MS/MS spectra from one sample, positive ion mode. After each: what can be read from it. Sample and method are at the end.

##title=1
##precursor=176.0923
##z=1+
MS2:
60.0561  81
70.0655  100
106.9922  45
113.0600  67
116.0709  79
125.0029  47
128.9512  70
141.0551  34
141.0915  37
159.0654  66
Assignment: Ion formula C7H14NO4+; adduct and structure open. Estimated probability 0.97. Observed at 0.7 min.
Peaks:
- 159.0654: C7H11O4+ (loss of NH3)
- 141.0551: C7H9O3+ (loss of H2O + NH3)
- 113.0600: C6H9O2+ (loss of CH5NO2)

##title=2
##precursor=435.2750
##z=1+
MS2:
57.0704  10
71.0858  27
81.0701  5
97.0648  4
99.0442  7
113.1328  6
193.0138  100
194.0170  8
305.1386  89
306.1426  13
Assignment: C25H39O6+; most likely C25H38O6 as [M+H]+. No structure assigned. Estimated probability 0.95. Observed at 7.0 min.
Peaks:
- 305.1386: C17H21O5+
- 193.0138: C9H5O5+
- 113.1328: C8H17+
- 99.0442: C5H7O2+
- 97.0648: C6H9O+
- 81.0701: C6H9+
- 71.0858: C5H11+
- 57.0704: C4H9+
Chance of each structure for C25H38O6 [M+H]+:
- 2,5-bis(2-ethylhexoxycarbonyl)benzoic acid, CCCCC(CC)COC(=O)c1ccc(C(=O)OCC(CC)CCCC)c(C(=O)O)c1 10%
- 2,4-Di-(2-ethylhexyl) trimellitate, CCCCC(CC)COC(=O)c1ccc(C(=O)O)c(C(=O)OCC(CC)CCCC)c1 6%
- 3,4-bis(2-ethylhexoxycarbonyl)benzoic acid, CCCCC(CC)COC(=O)c1ccc(C(=O)O)cc1C(=O)OCC(CC)CCCC 6%
- 2,5-bis(octoxycarbonyl)benzoic acid, CCCCCCCCOC(=O)c1ccc(C(=O)OCCCCCCCC)c(C(=O)O)c1 4%
- none of these 74%

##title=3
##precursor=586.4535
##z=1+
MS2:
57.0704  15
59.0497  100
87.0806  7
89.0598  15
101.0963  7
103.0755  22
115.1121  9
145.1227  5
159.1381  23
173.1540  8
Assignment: C29H64NO10+; most likely C29H60O10 as [M+NH4]+. No structure assigned. Estimated probability 0.90. Observed at 5.1 min.
Peaks:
- 173.1540: C10H21O2+
- 159.1381: C9H19O2+
- 145.1227: C8H17O2+
- 115.1121: C7H15O+
- 103.0755: C5H11O2+
- 101.0963: C6H13O+
- 89.0598: C4H9O2+
- 87.0806: C5H11O+
- 59.0497: C3H7O+
- 57.0704: C4H9+

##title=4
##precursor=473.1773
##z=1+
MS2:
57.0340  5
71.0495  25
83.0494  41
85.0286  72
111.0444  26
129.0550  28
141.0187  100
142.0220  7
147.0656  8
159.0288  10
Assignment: C20H29N2O11+; most likely C20H25NO11 as [M+NH4]+. No structure assigned. Estimated probability 0.96. Observed at 2.5 min.
Peaks:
- 159.0288: C6H7O5+
- 147.0656: C6H11O4+
- 141.0187: C6H5O4+
- 129.0550: C6H9O3+
- 111.0444: C6H7O2+
- 85.0286: C4H5O2+
- 83.0494: C5H7O+
- 71.0495: C4H7O+
- 57.0340: C3H5O+

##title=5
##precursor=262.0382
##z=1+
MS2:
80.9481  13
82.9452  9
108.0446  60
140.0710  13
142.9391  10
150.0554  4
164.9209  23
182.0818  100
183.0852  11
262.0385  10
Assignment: C9H12NO6S+; most likely C9H11NO6S as [M+H]+. No structure assigned. Estimated probability 0.99. Observed at 0.7 min.
Peaks:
- 262.0385: C9H12NO6S+ precursor
- 182.0818: C9H12NO3+ (loss of SO3)
- 150.0554: C8H8NO2+
- 140.0710: C7H10NO2+
- 108.0446: C6H6NO+
Chance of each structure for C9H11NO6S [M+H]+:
- (4-acetamido-2-methoxyphenyl) hydrogen sulfate, COc1cc(NC(C)=O)ccc1OS(=O)(=O)O 28%
- COc1ccc(NC(C)=O)cc1OS(=O)(=O)O (in silico) 15%
- none of these 57%

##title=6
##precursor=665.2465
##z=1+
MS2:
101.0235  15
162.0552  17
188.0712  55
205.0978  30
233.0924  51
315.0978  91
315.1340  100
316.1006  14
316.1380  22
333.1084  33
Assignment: No confident match or formula. Observed at 3.8 min.

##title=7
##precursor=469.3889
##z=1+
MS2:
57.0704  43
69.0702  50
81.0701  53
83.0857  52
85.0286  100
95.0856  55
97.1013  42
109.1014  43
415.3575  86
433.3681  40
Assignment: Tentative composition C28H53O5+. This ion alone may not settle the call. Estimated probability 0.86. Observed at 6.9 min.
Peaks:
- 433.3681: C28H49O3+ (loss of 2 H2O)
- 415.3575: C28H47O2+ (loss of 3 H2O)
- 109.1014: C8H13+
- 97.1013: C7H13+
- 95.0856: C7H11+
- 85.0286: C4H5O2+
- 83.0857: C6H11+
- 81.0701: C6H9+
- 69.0702: C5H9+
- 57.0704: C4H9+

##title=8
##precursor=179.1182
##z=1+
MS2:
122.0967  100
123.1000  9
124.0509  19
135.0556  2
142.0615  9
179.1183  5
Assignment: Ion formula C10H15N2O+; adduct and structure open. Estimated probability 0.99. Observed at 1.1 min.
Peaks:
- 179.1183: C10H15N2O+ precursor
- 122.0967: C8H12N+ (loss of C2H3NO)

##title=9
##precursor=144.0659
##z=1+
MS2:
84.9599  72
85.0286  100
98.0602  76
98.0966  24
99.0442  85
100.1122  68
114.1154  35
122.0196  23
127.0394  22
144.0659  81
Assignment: Ion formula C6H10NO3+; adduct and structure open. Estimated probability 0.98. Observed at 0.4 min.
Peaks:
- 144.0659: C6H10NO3+ precursor
- 127.0394: C6H7O3+ (loss of NH3)
- 99.0442: C5H7O2+ (loss of CH3NO)
- 98.0602: C5H8NO+ (loss of CH2O2)
- 85.0286: C4H5O2+ (loss of C2H5NO)

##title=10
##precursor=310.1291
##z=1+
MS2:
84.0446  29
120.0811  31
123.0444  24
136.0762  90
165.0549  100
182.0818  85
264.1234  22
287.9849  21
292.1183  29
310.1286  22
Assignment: Level 3: related to the [M+H]+ ion of alpha-Glutamyl-Tyrosine, NC(CCC(=O)O)C(=O)NC(Cc1ccc(O)cc1)C(=O)O, with +CH -N (-0.9952 Da). So [M+H]+ of C15H19NO6. The scaffold is a hypothesis. Observed at 0.5 min.
Peaks:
- 310.1286: C15H20NO6+ precursor
- 292.1183: C15H18NO5+ (loss of H2O)
- 182.0818: C9H12NO3+
- 165.0549: C9H9O3+
- 136.0762: C8H10NO+
- 123.0444: C7H7O2+
- 120.0811: C8H10N+
- 84.0446: C4H6NO+

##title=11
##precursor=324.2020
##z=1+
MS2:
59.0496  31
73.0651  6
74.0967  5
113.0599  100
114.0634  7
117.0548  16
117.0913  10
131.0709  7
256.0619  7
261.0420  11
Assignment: C14H30NO7+; most likely C14H26O7 as [M+NH4]+. No structure assigned. Estimated probability 0.95. Observed at 3.0 min.
Peaks:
- 131.0709: C6H11O3+
- 117.0913: C6H13O2+
- 117.0548: C5H9O3+
- 113.0599: C6H9O2+
- 73.0651: C4H9O+
- 59.0496: C3H7O+

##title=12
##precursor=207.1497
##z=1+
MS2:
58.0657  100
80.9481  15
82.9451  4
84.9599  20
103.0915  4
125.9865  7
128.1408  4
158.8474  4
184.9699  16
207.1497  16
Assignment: C12H19N2O+; most likely C12H18N2O as [M+H]+. No structure assigned. Estimated probability 0.92. Observed at 1.8 min.
Peaks:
- 207.1497: C12H19N2O+ precursor
- 58.0657: C3H8N+
Chance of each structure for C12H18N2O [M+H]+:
- Norlidocaine, CCNCC(=O)Nc1c(C)cccc1C 37%
- 2-(dimethylamino)-N-(2,6-dimethylphenyl)acetamide, Cc1cccc(C)c1NC(=O)CN(C)C 5%
- none of these 58%

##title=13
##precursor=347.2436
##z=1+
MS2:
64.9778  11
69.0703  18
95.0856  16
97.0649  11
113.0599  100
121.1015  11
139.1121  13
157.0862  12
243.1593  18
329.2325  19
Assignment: C18H35O6+; most likely C18H34O6 as [M+H]+. No structure assigned. Estimated probability 0.93. Observed at 4.3 min.
Peaks:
- 329.2325: C18H33O5+ (loss of H2O)
- 243.1593: C13H23O4+
- 157.0862: C8H13O3+
- 139.1121: C9H15O+
- 121.1015: C9H13+
- 113.0599: C6H9O2+
- 97.0649: C6H9O+
- 95.0856: C7H11+
- 69.0703: C5H9+
Chance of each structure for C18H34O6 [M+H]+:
- bis(5-hydroxypentyl) octanedioate, O=C(CCCCCCC(=O)OCCCCCO)OCCCCCO 10%
- bis(3-hydroxy-2,2-dimethylpropyl) octanedioate, CC(C)(CO)COC(=O)CCCCCCC(=O)OCC(C)(C)CO 9%
- none of these 81%

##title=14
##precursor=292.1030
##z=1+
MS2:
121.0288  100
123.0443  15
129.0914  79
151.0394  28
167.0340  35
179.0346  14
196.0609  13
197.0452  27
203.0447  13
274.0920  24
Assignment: Ion formula C11H18NO8+; adduct and structure open. Estimated probability 1.00. Observed at 3.8 min.
Peaks:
- 274.0920: C11H16NO7+ (loss of H2O)
- 197.0452: C9H9O5+ (loss of C2H9NO3)
- 196.0609: C9H10NO4+ (loss of C2H8O4)
- 179.0346: C9H7O4+
- 167.0340: C8H7O4+
- 151.0394: C8H7O3+
- 129.0914: C7H13O2+
- 123.0443: C7H7O2+
- 121.0288: C7H5O2+

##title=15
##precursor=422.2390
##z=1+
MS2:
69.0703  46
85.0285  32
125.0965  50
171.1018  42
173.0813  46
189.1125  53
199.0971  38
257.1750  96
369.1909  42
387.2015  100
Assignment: C19H36NO9+; most likely C19H32O9 as [M+NH4]+. No structure assigned. Estimated probability 0.95. Observed at 3.8 min.
Peaks:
- 387.2015: C19H31O8+ (loss of H2O + NH3)
- 369.1909: C19H29O7+ (loss of 2 H2O + NH3)
- 257.1750: C14H25O4+
- 199.0971: C10H15O4+
- 189.1125: C9H17O4+
- 173.0813: C8H13O4+
- 171.1018: C9H15O3+
- 125.0965: C8H13O+
- 85.0285: C4H5O2+
- 69.0703: C5H9+

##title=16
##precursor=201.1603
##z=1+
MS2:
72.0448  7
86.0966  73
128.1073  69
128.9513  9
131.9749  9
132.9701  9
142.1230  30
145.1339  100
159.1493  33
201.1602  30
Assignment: Level 3: C10H20N2O2 | [M+H]+ | CCC(=O)NCCCCCNC(C)=O or isomer. Observed at 1.4 min.
Peaks:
- 201.1602: C10H21N2O2+ precursor
- 159.1493: C8H19N2O+ (loss of C2H2O)
- 145.1339: C7H17N2O+ (loss of C3H4O)
- 142.1230: C8H16NO+ (loss of C2H5NO)
- 128.1073: C7H14NO+ (loss of C3H7NO)
- 86.0966: C5H12N+
- 72.0448: C3H6NO+

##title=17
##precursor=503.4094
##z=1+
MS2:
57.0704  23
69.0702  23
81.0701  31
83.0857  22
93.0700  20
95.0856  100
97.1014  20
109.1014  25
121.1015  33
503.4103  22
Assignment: Ion formula C32H55O4+; adduct and structure open. Estimated probability 0.99. Observed at 6.9 min.
Peaks:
- 503.4103: C32H55O4+ precursor
- 121.1015: C9H13+
- 109.1014: C8H13+
- 97.1014: C7H13+
- 95.0856: C7H11+
- 93.0700: C7H9+
- 83.0857: C6H11+
- 81.0701: C6H9+
- 69.0702: C5H9+
- 57.0704: C4H9+

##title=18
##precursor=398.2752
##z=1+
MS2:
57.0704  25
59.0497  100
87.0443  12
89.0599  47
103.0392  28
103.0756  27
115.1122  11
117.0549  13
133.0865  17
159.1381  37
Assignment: C18H40NO8+; most likely C18H36O8 as [M+NH4]+. No structure assigned. Estimated probability 0.97. Observed at 3.9 min.
Peaks:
- 159.1381: C9H19O2+
- 133.0865: C6H13O3+
- 117.0549: C5H9O3+
- 115.1122: C7H15O+
- 103.0756: C5H11O2+
- 103.0392: C4H7O3+
- 89.0599: C4H9O2+
- 87.0443: C4H7O2+
- 59.0497: C3H7O+
- 57.0704: C4H9+

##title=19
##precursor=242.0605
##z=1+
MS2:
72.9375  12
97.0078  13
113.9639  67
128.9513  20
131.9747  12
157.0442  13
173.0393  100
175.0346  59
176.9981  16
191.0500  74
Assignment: Not annotated. Observed at 1.2 min.

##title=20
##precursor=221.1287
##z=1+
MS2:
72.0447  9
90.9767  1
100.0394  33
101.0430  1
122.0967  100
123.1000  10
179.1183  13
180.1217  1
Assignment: C12H17N2O2+; most likely C12H16N2O2 as [M+H]+. No structure assigned. Estimated probability 0.99. Observed at 2.3 min.
Peaks:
- 179.1183: C10H15N2O+ (loss of C2H2O)
- 122.0967: C8H12N+ (loss of C4H5NO2)
- 100.0394: C4H6NO2+
- 72.0447: C3H6NO+

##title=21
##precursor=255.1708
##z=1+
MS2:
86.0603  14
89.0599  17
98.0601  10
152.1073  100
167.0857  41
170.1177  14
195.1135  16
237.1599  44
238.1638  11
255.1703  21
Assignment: C13H23N2O3+; most likely C13H22N2O3 as [M+H]+. No structure assigned. Estimated probability 0.71. Observed at 2.1 min.
Peaks:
- 255.1703: C13H23N2O3+ precursor
- 237.1599: C13H21N2O2+ (loss of H2O)
- 195.1135: C10H15N2O2+ (loss of C3H8O)
- 170.1177: C9H16NO2+ (loss of C4H7NO)
- 152.1073: C9H14NO+
- 98.0601: C5H8NO+
- 86.0603: C4H8NO+

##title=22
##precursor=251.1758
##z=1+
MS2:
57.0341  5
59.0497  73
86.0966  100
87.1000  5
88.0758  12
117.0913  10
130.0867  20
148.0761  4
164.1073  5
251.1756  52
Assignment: Ion formula C14H23N2O2+; adduct and structure open. Estimated probability 1.00. Observed at 2.7 min.
Peaks:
- 251.1756: C14H23N2O2+ precursor
- 164.1073: C10H14NO+ (loss of C4H9NO)
- 148.0761: C9H10NO+
- 130.0867: C6H12NO2+
- 117.0913: C6H13O2+
- 88.0758: C4H10NO+
- 86.0966: C5H12N+
- 59.0497: C3H7O+
- 57.0341: C3H5O+
Chance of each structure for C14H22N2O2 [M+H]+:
- Lidocaine-N-Oxide, CC[N+]([O-])(CC)CC(=O)Nc1c(C)cccc1C 12%
- none of these 88%

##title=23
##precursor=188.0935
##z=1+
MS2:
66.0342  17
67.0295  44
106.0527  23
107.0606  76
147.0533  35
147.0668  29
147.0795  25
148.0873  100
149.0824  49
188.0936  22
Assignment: Tentative composition C9H10N5+. Possibly formed in the source. Estimated probability 0.70. Observed at 8.2 min.
Peaks:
- 188.0936: C9H10N5+ precursor
- 149.0824: C7H9N4+ (loss of C2HN)
- 148.0873: C8H10N3+ (loss of CN2)
- 147.0795: C8H9N3+•
- 147.0668: C7H7N4+ (loss of C2H3N)
- 147.0533: C6H5N5+•
- 107.0606: C6H7N2+ (loss of C3H3N3)
- 106.0527: C6H6N2+•
- 67.0295: C3H3N2+
- 66.0342: C4H4N+

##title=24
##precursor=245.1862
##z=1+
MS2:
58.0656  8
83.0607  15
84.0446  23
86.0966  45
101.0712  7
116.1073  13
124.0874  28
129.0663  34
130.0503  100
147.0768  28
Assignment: C12H25N2O3+; most likely C12H24N2O3 as [M+H]+. No structure assigned. Estimated probability 0.93. Observed at 2.3 min.
Peaks:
- 147.0768: C5H11N2O3+ (loss of C7H14)
- 130.0503: C5H8NO3+
- 129.0663: C5H9N2O2+
- 116.1073: C6H14NO+
- 101.0712: C4H9N2O+
- 86.0966: C5H12N+
- 84.0446: C4H6NO+
- 83.0607: C4H7N2+
- 58.0656: C3H8N+

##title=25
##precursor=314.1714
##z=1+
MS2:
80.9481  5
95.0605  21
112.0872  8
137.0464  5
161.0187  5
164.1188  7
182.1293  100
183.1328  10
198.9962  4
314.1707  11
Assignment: C14H24N3O5+; most likely C14H23N3O5 as [M+H]+. No structure assigned. Estimated probability 0.96. Observed at 0.5 min.
Peaks:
- 314.1707: C14H24N3O5+ precursor
- 182.1293: C9H16N3O+
- 164.1188: C9H14N3+
- 161.0187: C4H5N2O5+
- 112.0872: C5H10N3+
- 95.0605: C5H7N2+

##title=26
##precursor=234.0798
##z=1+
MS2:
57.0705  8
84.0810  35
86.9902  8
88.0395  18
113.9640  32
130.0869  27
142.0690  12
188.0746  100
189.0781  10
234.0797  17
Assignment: C9H16NO4S+; most likely C9H15NO4S as [M+H]+. No structure assigned. Estimated probability 0.98. Observed at 0.9 min.
Peaks:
- 234.0797: C9H16NO4S+ precursor
- 188.0746: C8H14NO2S+ (loss of CH2O2)
- 142.0690: C7H12NS+ (loss of C2H4O4)
- 130.0869: C6H12NO2+
- 113.9640: C3NO2S+
- 88.0395: C3H6NO2+
- 86.9902: C3H3OS+
- 84.0810: C5H10N+
- 57.0705: C4H9+
Chance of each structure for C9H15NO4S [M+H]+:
- CC(C)CC1(C(=O)O)NC(C(=O)O)CS1 (in silico) 16%
- none of these 84%

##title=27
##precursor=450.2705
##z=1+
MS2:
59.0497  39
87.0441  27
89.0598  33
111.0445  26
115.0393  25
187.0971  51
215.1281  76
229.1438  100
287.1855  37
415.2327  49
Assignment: C21H40NO9+; most likely C21H36O9 as [M+NH4]+. No structure assigned. Estimated probability 0.93. Observed at 4.2 min.
Peaks:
- 415.2327: C21H35O8+ (loss of H2O + NH3)
- 287.1855: C15H27O5+
- 229.1438: C12H21O4+
- 215.1281: C11H19O4+
- 187.0971: C9H15O4+
- 115.0393: C5H7O3+
- 111.0445: C6H7O2+
- 89.0598: C4H9O2+
- 87.0441: C4H7O2+
- 59.0497: C3H7O+

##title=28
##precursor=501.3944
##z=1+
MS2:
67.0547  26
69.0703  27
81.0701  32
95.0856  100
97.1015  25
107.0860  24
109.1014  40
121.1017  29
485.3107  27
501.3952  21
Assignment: Ion formula C32H53O4+; adduct and structure open. Estimated probability 0.97. Observed at 6.3 min.
Peaks:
- 501.3952: C32H53O4+ precursor
- 121.1017: C9H13+
- 109.1014: C8H13+
- 107.0860: C8H11+
- 97.1015: C7H13+
- 95.0856: C7H11+
- 81.0701: C6H9+
- 69.0703: C5H9+
- 67.0547: C5H7+

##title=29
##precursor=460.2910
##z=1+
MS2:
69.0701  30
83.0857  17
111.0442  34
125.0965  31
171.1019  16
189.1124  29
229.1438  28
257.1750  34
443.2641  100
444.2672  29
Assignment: C23H42NO8+; most likely C23H38O8 as [M+NH4]+. No structure assigned. Estimated probability 0.94. Observed at 5.6 min.
Peaks:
- 443.2641: C23H39O8+ (loss of NH3)
- 257.1750: C14H25O4+
- 229.1438: C12H21O4+
- 189.1124: C9H17O4+
- 171.1019: C9H15O3+
- 125.0965: C8H13O+
- 111.0442: C6H7O2+
- 83.0857: C6H11+
- 69.0701: C5H9+

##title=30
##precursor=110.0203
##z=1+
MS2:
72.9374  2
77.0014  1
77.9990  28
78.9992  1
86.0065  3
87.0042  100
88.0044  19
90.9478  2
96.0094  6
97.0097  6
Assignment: Unassigned. Observed at 5.5 min.

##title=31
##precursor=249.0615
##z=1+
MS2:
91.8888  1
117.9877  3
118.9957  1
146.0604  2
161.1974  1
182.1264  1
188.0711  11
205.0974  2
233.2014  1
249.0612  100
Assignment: No confident match or formula. Observed at 1.1 min.

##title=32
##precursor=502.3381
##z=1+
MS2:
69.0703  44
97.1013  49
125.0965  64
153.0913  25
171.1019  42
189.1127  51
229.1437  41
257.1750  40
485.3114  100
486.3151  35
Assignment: C26H48NO8+; most likely C26H44O8 as [M+NH4]+. No structure assigned. Estimated probability 0.90. Observed at 6.3 min.
Peaks:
- 485.3114: C26H45O8+ (loss of NH3)
- 257.1750: C14H25O4+
- 229.1437: C12H21O4+
- 189.1127: C9H17O4+
- 171.1019: C9H15O3+
- 153.0913: C9H13O2+
- 125.0965: C8H13O+
- 97.1013: C7H13+
- 69.0703: C5H9+

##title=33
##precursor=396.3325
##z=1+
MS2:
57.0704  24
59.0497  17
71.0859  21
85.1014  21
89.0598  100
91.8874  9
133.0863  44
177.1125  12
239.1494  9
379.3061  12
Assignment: C20H46NO6+; most likely C20H42O6 as [M+NH4]+. No structure assigned. Class: Organooxygen compounds. Estimated probability 0.94. Observed at 5.3 min.
Peaks:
- 379.3061: C20H43O6+ (loss of NH3)
- 239.1494: C10H23O6+
- 177.1125: C8H17O4+
- 133.0863: C6H13O3+
- 89.0598: C4H9O2+
- 85.1014: C6H13+
- 71.0859: C5H11+
- 59.0497: C3H7O+
- 57.0704: C4H9+
Chance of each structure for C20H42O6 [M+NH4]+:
- 2-[2-[2-[2-(2-decoxyethoxy)ethoxy]ethoxy]ethoxy]ethanol, CCCCCCCCCCOCCOCCOCCOCCOCCO 52%
- CCCCC(C)CCCCOCCOCCOCCOCCOCCO 6%
- CCCCCCC(C)CCOCCOCCOCCOCCOCCO 5%
- CC(C)CCCCCCCOCCOCCOCCOCCOCCO 4%
- CCCCCC(C)CCCOCCOCCOCCOCCOCCO 4%
- none of these 29%

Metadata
Sample origin: Homo sapiens
Acquired on: Q Exactive
Study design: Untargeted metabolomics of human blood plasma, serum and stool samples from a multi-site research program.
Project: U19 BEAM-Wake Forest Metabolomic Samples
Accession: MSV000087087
